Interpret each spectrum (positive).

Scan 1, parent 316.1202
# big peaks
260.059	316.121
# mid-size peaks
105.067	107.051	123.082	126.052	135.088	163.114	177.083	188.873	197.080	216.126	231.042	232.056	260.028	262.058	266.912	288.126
Bumetrizole, Cc1cc(-n2nc3ccc(Cl)cc3n2)c(O)c(C(C)(C)C)c1; C17H18ClN3O, [M+H]+. No standard was run. Class: Azoles. Estimated probability 0.95. Elutes at 101 s.
Fragment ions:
- m/z 107.051 C7H7O+
- m/z 123.082 C8H11O+
- m/z 216.126 C13H16N2O+•
- m/z 260.059 C13H11ClN3O+
- m/z 288.126 C16H19ClN3+
- m/z 316.121 C17H19ClN3O+ (precursor)
Structure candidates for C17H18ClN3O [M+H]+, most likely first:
- Bumetrizole, Cc1cc(-n2nc3ccc(Cl)cc3n2)c(O)c(C(C)(C)C)c1 0.95
- other 0.05

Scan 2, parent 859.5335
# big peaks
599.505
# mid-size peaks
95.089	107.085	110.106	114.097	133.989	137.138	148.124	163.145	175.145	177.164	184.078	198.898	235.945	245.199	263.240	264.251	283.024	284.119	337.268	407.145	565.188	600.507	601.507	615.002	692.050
Ion C45H80O13P+, likely [M+H]+ of C45H79O13P; structure open. Class: Glycerophospholipids. Estimated probability 0.91. Elutes at 370 s.
Fragment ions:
- m/z 107.085 C8H11+
- m/z 177.164 C13H21+
- m/z 263.240 C18H31O+
- m/z 599.505 C39H67O4+

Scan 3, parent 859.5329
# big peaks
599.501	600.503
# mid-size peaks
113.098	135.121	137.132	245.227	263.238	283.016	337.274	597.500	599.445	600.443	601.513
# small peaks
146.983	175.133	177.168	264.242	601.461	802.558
Ion C45H80O13P+, likely [M+H]+ of C45H79O13P; structure open. Class: Glycerophospholipids. Estimated probability 0.91. Elutes at 393 s.
Fragment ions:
- m/z 137.132 C10H17+
- m/z 175.133 C9H19O3+
- m/z 245.227 C18H29+
- m/z 263.238 C18H31O+
- m/z 283.016 C15H8O4P+
- m/z 337.274 C21H37O3+
- m/z 597.500 C36H70O4P+
- m/z 599.445 C34H64O6P+
- m/z 599.501 C39H67O4+
- m/z 601.461 C34H66O6P+

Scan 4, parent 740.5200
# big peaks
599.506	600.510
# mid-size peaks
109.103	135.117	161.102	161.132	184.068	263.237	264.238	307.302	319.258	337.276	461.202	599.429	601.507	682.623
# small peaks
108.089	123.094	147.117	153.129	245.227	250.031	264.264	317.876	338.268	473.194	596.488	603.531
Composition C41H75NO8P+; not identified further. Estimated probability 1.00. Elutes at 394 s.
Fragment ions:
- m/z 135.117 C10H15+
- m/z 147.117 C11H15+
- m/z 153.129 C10H17O+
- m/z 245.227 C18H29+
- m/z 263.237 C18H31O+
- m/z 307.302 C21H39O+
- m/z 337.276 C21H37O3+
- m/z 338.268 C20H36NO3+
- m/z 599.506 C39H67O4+
- m/z 600.510 C35H71NO4P+

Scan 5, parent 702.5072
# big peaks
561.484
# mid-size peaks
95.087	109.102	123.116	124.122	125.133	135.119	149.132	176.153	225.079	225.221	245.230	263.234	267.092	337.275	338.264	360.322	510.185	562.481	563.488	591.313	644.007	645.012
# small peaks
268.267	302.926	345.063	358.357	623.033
Composition C38H73NO8P+; not identified further. Estimated probability 0.99. Elutes at 397 s.
Fragment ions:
- m/z 95.087 C7H11+
- m/z 109.102 C8H13+
- m/z 123.116 C9H15+
- m/z 125.133 C9H17+
- m/z 149.132 C11H17+
- m/z 225.221 C15H29O+
- m/z 337.275 C21H37O3+

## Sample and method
MS platform: maXis
Study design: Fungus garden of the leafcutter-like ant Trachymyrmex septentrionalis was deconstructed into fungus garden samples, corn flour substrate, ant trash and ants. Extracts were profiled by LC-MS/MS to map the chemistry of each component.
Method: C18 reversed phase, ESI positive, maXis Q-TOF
Run type: blank
Study: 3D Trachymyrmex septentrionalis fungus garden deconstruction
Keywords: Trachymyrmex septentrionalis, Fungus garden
